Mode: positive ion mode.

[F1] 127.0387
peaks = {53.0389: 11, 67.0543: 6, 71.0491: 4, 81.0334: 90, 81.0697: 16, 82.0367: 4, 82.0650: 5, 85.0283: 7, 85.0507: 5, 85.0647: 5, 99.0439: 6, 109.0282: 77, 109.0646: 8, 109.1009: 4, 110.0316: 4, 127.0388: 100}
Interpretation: Ion formula C6H7O3+; adduct and structure open. Retention time: 2.8 min.
Peaks: 127.0388: precursor; 109.0282: C6H5O2+ loss of H2O; 99.0439: C5H7O2+ loss of CO; 85.0283: C4H5O2+ loss of C2H2O; 81.0334: C5H5O+ loss of CH2O2; 71.0491: C4H7O+ loss of C2O2; 53.0389: C4H5+ loss of C2H2O3

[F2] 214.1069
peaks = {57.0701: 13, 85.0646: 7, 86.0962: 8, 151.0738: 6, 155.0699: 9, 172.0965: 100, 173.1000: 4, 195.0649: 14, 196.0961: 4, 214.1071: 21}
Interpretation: Ion formula C10H16NO4+; adduct and structure open. Retention time: 2.8 min.
Peaks: 214.1071: precursor; 196.0961: C10H14NO3+ loss of H2O; 172.0965: C8H14NO3+ loss of C2H2O; 155.0699: C8H11O3+ loss of C2H5NO; 86.0962: C5H12N+; 85.0646: C5H9O+; 57.0701: C4H9+

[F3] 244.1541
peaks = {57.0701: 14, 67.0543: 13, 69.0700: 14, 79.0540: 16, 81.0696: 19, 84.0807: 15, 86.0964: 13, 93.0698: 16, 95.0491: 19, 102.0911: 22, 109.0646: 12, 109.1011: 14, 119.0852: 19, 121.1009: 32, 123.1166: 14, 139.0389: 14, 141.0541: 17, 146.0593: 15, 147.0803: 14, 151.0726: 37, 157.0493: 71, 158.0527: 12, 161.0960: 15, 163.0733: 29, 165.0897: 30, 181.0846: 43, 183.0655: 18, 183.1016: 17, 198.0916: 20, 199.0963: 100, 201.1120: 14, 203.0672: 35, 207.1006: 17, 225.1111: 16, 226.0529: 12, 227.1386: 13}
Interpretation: Ion formula C12H22NO4+; adduct and structure open. Retention time: 2.8 min.
Peaks: 201.1120: C10H17O4+ loss of C2H5N; 199.0963: C10H15O4+ loss of C2H7N; 183.1016: C10H15O3+ loss of C2H7NO; 181.0846: C10H13O3+ loss of C2H9NO; 165.0897: C10H13O2+ loss of C2H9NO2; 161.0960: C11H13O+ loss of CH9NO3; 157.0493: C7H9O4+ loss of C5H13N; 147.0803: C10H11O+ loss of C2H11NO3; 141.0541: C7H9O3+; 123.1166: C9H15+; 121.1009: C9H13+; 119.0852: C9H11+; 109.1011: C8H13+; 109.0646: C7H9O+; 95.0491: C6H7O+; 93.0698: C7H9+; 81.0696: C6H9+; 79.0540: C6H7+; 69.0700: C5H9+; 67.0543: C5H7+; 57.0701: C4H9+

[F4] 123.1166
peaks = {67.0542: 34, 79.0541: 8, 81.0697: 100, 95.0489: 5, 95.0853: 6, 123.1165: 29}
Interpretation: Ion formula C9H15+; adduct and structure open. Retention time: 2.8 min.
Peaks: 123.1165: precursor; 95.0853: C7H11+ loss of C2H4; 81.0697: C6H9+ loss of C3H6; 79.0541: C6H7+ loss of C3H8; 67.0542: C5H7+ loss of C4H8

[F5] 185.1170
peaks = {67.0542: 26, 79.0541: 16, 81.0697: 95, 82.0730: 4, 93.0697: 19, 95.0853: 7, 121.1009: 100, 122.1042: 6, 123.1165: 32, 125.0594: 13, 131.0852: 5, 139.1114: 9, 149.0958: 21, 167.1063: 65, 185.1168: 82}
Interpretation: Ion formula C10H17O3+; adduct and structure open. Retention time: 2.8 min.
Peaks: 185.1168: precursor; 167.1063: C10H15O2+ loss of H2O; 149.0958: C10H13O+ loss of 2 H2O; 139.1114: C9H15O+ loss of CH2O2; 131.0852: C10H11+ loss of 3 H2O; 125.0594: C7H9O2+ loss of C3H8O; 123.1165: C9H15+ loss of CH2O3; 121.1009: C9H13+ loss of CH2O2 + H2O; 95.0853: C7H11+ loss of C3H6O3; 93.0697: C7H9+ loss of C3H8O3; 81.0697: C6H9+; 79.0541: C6H7+; 67.0542: C5H7+

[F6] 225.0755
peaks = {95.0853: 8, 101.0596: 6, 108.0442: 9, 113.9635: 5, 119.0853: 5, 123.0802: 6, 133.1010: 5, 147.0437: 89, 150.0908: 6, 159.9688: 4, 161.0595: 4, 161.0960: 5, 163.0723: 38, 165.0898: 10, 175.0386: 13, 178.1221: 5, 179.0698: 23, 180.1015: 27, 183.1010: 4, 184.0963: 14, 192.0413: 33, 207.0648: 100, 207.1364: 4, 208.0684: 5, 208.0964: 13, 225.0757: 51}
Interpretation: Likely formula C11H12O5 ([M+H]+, ion C11H13O5+). Retention time: 2.9 min.
Peaks: 225.0757: precursor; 207.0648: C11H11O4+ loss of H2O; 192.0413: C10H8O4+•; 179.0698: C10H11O3+ loss of CH2O2; 175.0386: C10H7O3+ loss of CH6O2; 161.0595: C10H9O2+ loss of CH2O2 + H2O; 147.0437: C9H7O2+ loss of C2H6O3; 123.0802: C8H11O+; 119.0853: C9H11+; 101.0596: C5H9O2+; 95.0853: C7H11+

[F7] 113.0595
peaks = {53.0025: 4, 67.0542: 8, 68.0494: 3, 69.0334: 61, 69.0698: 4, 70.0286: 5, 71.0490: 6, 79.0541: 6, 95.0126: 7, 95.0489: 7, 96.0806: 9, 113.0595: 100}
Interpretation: Ion formula C6H9O2+; adduct and structure open. Retention time: 2.9 min.
Candidates for C6H10O3 [M+H-H2O]+, with the chance of each: 14% (Hydroxyethyl)methacrylate, C=C(C)C(=O)OCCO; 86% none of these
Peaks: 113.0595: precursor; 95.0489: C6H7O+ loss of H2O; 71.0490: C4H7O+ loss of C2H2O; 69.0698: C5H9+ loss of CO2; 69.0334: C4H5O+ loss of C2H4O; 67.0542: C5H7+ loss of CH2O2; 53.0025: C3HO+ loss of C3H8O

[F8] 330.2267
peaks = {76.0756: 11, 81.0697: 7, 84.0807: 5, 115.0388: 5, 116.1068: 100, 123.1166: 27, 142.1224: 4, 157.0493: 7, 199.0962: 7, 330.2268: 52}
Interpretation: Likely formula C17H31NO5 ([M+H]+, ion C17H32NO5+). Likely class: Fatty Acyls. Retention time: 2.9 min.
Candidates for C17H31NO5 [M+H]+, with the chance of each: 9% COCCN1C(C)(C)CC(OC(=O)CCCC(=O)O)CC1(C)C (in silico); 6% COCCN1C(C)(C)CC(OC(=O)CCC(=O)OC)CC1(C)C (in silico); 85% none of these
Peaks: 330.2268: precursor; 199.0962: C10H15O4+; 157.0493: C7H9O4+; 142.1224: C8H16NO+; 123.1166: C9H15+; 116.1068: C6H14NO+; 115.0388: C5H7O3+; 84.0807: C5H10N+; 81.0697: C6H9+; 76.0756: C3H10NO+

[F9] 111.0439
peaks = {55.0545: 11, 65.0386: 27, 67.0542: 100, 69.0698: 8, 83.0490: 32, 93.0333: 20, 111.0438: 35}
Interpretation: Ion formula C6H7O2+; adduct and structure open. Retention time: 3.0 min.
Peaks: 111.0438: precursor; 93.0333: C6H5O+ loss of H2O; 83.0490: C5H7O+ loss of CO; 67.0542: C5H7+ loss of CO2; 65.0386: C5H5+ loss of CH2O2; 55.0545: C4H7+ loss of C2O2

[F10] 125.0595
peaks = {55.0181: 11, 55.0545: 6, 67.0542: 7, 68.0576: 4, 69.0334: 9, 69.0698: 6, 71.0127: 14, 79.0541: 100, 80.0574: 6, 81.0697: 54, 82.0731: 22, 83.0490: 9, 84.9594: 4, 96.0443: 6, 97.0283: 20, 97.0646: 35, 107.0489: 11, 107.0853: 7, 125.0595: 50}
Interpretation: Ion formula C7H9O2+; adduct and structure open. Retention time: 3.0 min.
Peaks: 125.0595: precursor; 107.0489: C7H7O+ loss of H2O; 97.0646: C6H9O+ loss of CO; 97.0283: C5H5O2+ loss of C2H4; 83.0490: C5H7O+ loss of C2H2O; 81.0697: C6H9+ loss of CO2; 79.0541: C6H7+ loss of CH2O2; 71.0127: C3H3O2+ loss of C4H6; 69.0698: C5H9+ loss of C2O2; 69.0334: C4H5O+ loss of C3H4O; 67.0542: C5H7+ loss of C2H2O2; 55.0545: C4H7+ loss of C3H2O2; 55.0181: C3H3O+ loss of C4H6O

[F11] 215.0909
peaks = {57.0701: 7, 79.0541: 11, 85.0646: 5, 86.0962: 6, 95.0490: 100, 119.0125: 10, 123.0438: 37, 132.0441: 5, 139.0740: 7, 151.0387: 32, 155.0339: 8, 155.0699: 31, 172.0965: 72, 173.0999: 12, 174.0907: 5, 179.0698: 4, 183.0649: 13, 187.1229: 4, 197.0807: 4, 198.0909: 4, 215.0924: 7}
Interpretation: Likely formula C10H14O5 ([M+H]+, ion C10H15O5+). Retention time: 3.0 min.
Peaks: 215.0924: precursor; 197.0807: C10H13O4+ loss of H2O; 183.0649: C9H11O4+ loss of CH4O; 179.0698: C10H11O3+ loss of 2 H2O; 155.0699: C8H11O3+ loss of C2H4O2; 155.0339: C7H7O4+ loss of C3H8O; 151.0387: C8H7O3+ loss of C2H8O2; 123.0438: C7H7O2+ loss of C3H8O3; 95.0490: C6H7O+; 85.0646: C5H9O+; 79.0541: C6H7+; 57.0701: C4H9+

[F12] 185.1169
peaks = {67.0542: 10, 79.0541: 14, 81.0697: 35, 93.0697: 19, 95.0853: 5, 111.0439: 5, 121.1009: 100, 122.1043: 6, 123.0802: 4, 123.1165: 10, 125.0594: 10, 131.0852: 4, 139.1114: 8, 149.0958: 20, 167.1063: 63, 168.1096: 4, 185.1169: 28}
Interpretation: Ion formula C10H17O3+; adduct and structure open. Retention time: 3.0 min.
Peaks: 185.1169: precursor; 167.1063: C10H15O2+ loss of H2O; 149.0958: C10H13O+ loss of 2 H2O; 139.1114: C9H15O+ loss of CH2O2; 131.0852: C10H11+ loss of 3 H2O; 125.0594: C7H9O2+ loss of C3H8O; 123.1165: C9H15+ loss of CH2O3; 123.0802: C8H11O+ loss of C2H6O2; 121.1009: C9H13+ loss of CH2O2 + H2O; 111.0439: C6H7O2+ loss of C4H10O; 95.0853: C7H11+ loss of C3H6O3; 93.0697: C7H9+ loss of C3H8O3; 81.0697: C6H9+; 79.0541: C6H7+; 67.0542: C5H7+

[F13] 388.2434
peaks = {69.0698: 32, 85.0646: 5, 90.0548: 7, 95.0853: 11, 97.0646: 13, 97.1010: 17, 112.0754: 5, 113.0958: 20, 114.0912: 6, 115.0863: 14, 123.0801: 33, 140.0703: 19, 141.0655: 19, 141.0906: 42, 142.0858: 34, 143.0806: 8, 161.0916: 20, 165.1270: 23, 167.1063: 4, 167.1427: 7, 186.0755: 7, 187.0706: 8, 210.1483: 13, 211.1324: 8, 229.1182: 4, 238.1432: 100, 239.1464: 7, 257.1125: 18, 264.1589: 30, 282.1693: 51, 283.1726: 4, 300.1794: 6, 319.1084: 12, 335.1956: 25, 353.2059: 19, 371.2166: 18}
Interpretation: Likely formula C18H30N2O6 ([M+NH4]+, ion C18H34N3O6+). Retention time: 3.0 min.
Peaks: 371.2166: C18H31N2O6+ loss of NH3; 353.2059: C18H29N2O5+ loss of H2O + NH3; 335.1956: C18H27N2O4+ loss of 2 H2O + NH3; 300.1794: C15H26NO5+ loss of C3H8N2O; 282.1693: C15H24NO4+; 264.1589: C15H22NO3+; 257.1125: C11H17N2O5+; 238.1432: C13H20NO3+; 229.1182: C10H17N2O4+; 211.1324: C12H19O3+; 210.1483: C12H20NO2+; 187.0706: C7H11N2O4+; 186.0755: C8H12NO4+; 167.1427: C11H19O+; 167.1063: C10H15O2+; 165.1270: C11H17O+; 161.0916: C6H13N2O3+; 143.0806: C6H11N2O2+; 142.0858: C7H12NO2+; 141.0906: C8H13O2+; 141.0655: C6H9N2O2+; 140.0703: C7H10NO2+; 123.0801: C8H11O+; 115.0863: C5H11N2O+; 114.0912: C6H12NO+; 113.0958: C7H13O+; 112.0754: C6H10NO+; 97.1010: C7H13+; 97.0646: C6H9O+; 95.0853: C7H11+; 90.0548: C3H8NO2+; 85.0646: C5H9O+; 69.0698: C5H9+

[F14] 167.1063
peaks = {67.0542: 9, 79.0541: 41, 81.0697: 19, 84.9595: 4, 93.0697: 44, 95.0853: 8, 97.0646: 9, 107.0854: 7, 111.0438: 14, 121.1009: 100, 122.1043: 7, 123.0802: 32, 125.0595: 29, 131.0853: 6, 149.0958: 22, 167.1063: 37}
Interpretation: Ion formula C10H15O2+; adduct and structure open. Retention time: 3.1 min.
Peaks: 167.1063: precursor; 149.0958: C10H13O+ loss of H2O; 131.0853: C10H11+ loss of 2 H2O; 125.0595: C7H9O2+ loss of C3H6; 123.0802: C8H11O+ loss of C2H4O; 121.1009: C9H13+ loss of CH2O2; 111.0438: C6H7O2+ loss of C4H8; 107.0854: C8H11+ loss of C2H4O2; 97.0646: C6H9O+ loss of C4H6O; 95.0853: C7H11+ loss of C3H4O2; 93.0697: C7H9+ loss of C3H6O2; 81.0697: C6H9+ loss of C4H6O2; 79.0541: C6H7+ loss of C4H8O2; 67.0542: C5H7+

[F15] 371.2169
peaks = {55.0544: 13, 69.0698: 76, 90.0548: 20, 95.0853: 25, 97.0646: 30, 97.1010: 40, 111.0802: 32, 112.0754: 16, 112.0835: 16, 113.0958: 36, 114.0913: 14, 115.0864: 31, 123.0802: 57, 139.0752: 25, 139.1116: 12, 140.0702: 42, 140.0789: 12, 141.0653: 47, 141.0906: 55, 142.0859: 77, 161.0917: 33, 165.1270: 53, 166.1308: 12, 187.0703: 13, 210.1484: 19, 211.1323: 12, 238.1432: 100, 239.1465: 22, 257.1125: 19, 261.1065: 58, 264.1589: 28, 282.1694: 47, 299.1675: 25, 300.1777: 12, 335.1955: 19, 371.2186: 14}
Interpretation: Ion formula C18H31N2O6+; adduct and structure open. Another ion of the same compound would help confirm this. Retention time: 3.1 min.
Peaks: 371.2186: precursor; 335.1955: C18H27N2O4+ loss of 2 H2O; 282.1694: C15H24NO4+ loss of C3H7NO2; 264.1589: C15H22NO3+; 257.1125: C11H17N2O5+; 238.1432: C13H20NO3+; 211.1323: C12H19O3+; 210.1484: C12H20NO2+; 187.0703: C7H11N2O4+; 165.1270: C11H17O+; 161.0917: C6H13N2O3+; 142.0859: C7H12NO2+; 141.0906: C8H13O2+; 141.0653: C6H9N2O2+; 140.0702: C7H10NO2+; 139.1116: C9H15O+; 139.0752: C8H11O2+; 123.0802: C8H11O+; 115.0864: C5H11N2O+; 114.0913: C6H12NO+; 113.0958: C7H13O+; 112.0754: C6H10NO+; 111.0802: C7H11O+; 97.1010: C7H13+; 97.0646: C6H9O+; 95.0853: C7H11+; 90.0548: C3H8NO2+; 69.0698: C5H9+; 55.0544: C4H7+

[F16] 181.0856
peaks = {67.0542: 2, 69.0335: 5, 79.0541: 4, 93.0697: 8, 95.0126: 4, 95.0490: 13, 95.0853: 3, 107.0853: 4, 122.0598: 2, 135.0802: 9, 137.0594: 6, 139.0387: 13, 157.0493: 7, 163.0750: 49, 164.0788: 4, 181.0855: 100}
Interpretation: Ion formula C10H13O3+; adduct and structure open. Retention time: 3.1 min.
Peaks: 181.0855: precursor; 163.0750: C10H11O2+ loss of H2O; 139.0387: C7H7O3+ loss of C3H6; 137.0594: C8H9O2+ loss of C2H4O; 135.0802: C9H11O+ loss of CH2O2; 107.0853: C8H11+ loss of C2H2O3; 95.0853: C7H11+ loss of C3H2O3; 95.0490: C6H7O+ loss of C4H6O2; 95.0126: C5H3O2+ loss of C5H10O; 93.0697: C7H9+ loss of C3H4O3; 79.0541: C6H7+; 69.0335: C4H5O+; 67.0542: C5H7+

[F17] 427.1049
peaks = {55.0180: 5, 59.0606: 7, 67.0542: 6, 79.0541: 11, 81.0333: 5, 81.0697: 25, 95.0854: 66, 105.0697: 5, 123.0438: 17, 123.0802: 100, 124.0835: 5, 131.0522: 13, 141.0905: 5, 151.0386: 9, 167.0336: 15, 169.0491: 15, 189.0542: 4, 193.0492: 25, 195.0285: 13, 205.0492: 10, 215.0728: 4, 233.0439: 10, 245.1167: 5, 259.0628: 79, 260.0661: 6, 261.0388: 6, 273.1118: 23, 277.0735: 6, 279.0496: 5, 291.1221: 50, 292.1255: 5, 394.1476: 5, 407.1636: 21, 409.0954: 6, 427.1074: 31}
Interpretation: Ion formula C19H23O9S+; adduct and structure open. Likely class: Macrolides and analogues. Retention time: 3.1 min.
Peaks: 427.1074: precursor; 409.0954: C19H21O8S+ loss of H2O; 291.1221: C16H19O5+; 279.0496: C13H11O7+; 277.0735: C11H17O6S+; 273.1118: C16H17O4+; 261.0388: C13H9O6+; 259.0628: C11H15O5S+; 245.1167: C15H17O3+; 233.0439: C12H9O5+; 215.0728: C10H15O3S+; 205.0492: C11H9O4+; 195.0285: C9H7O5+; 193.0492: C10H9O4+; 189.0542: C11H9O3+; 169.0491: C8H9O4+; 167.0336: C8H7O4+; 151.0386: C8H7O3+; 141.0905: C8H13O2+; 131.0522: C6H11OS+; 123.0802: C8H11O+; 123.0438: C7H7O2+; 105.0697: C8H9+; 95.0854: C7H11+; 81.0697: C6H9+; 81.0333: C5H5O+; 79.0541: C6H7+; 67.0542: C5H7+; 55.0180: C3H3O+

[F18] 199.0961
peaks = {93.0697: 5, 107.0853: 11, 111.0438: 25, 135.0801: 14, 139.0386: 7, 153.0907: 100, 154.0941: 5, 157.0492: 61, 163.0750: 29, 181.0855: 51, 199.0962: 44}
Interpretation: Level 3: related to the [M+H]+ ion of Frequentin, CCCC=CC=CC1CC(O)C(O)C(=O)C1C=O, with -C4H6 (-54.0470 Da). Likely C10H14O4, observed as [M+H]+. Treat the relationship as a lead only. Retention time: 3.1 min.
Peaks: 199.0962: precursor; 181.0855: C10H13O3+ loss of H2O; 163.0750: C10H11O2+ loss of 2 H2O; 157.0492: C7H9O4+ loss of C3H6; 153.0907: C9H13O2+ loss of CH2O2; 139.0386: C7H7O3+ loss of C3H8O; 135.0801: C9H11O+ loss of CH2O2 + H2O; 111.0438: C6H7O2+ loss of C4H8O2; 107.0853: C8H11+ loss of C2H4O4; 93.0697: C7H9+

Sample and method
Source: Alternaria
Acquired on: Q Exactive
Time: 3 weeks
Extract: ethyl acetate
Material: fungal culture extract
Method: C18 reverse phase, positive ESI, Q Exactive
Dataset: Chemical and Genetic Fungal Diversity
